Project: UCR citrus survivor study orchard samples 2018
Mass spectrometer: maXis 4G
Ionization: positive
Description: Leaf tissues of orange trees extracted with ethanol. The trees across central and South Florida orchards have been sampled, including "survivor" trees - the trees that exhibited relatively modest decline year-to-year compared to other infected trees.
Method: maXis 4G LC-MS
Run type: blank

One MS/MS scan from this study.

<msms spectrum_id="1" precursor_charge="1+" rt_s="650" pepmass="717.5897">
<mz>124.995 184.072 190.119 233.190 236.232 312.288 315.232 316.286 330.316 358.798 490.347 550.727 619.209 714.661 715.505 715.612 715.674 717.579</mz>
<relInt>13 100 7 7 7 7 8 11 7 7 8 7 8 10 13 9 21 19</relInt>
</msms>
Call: SM 35:1;O2, C40H81N2O6P, [M+H]+; sphingomyelin by its class-specific fragments.
Annotated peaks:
233.190 C16H25O+
312.288 C19H38NO2+
315.232 C21H31O2+
316.286 C18H38NO3+
330.316 C23H40N+
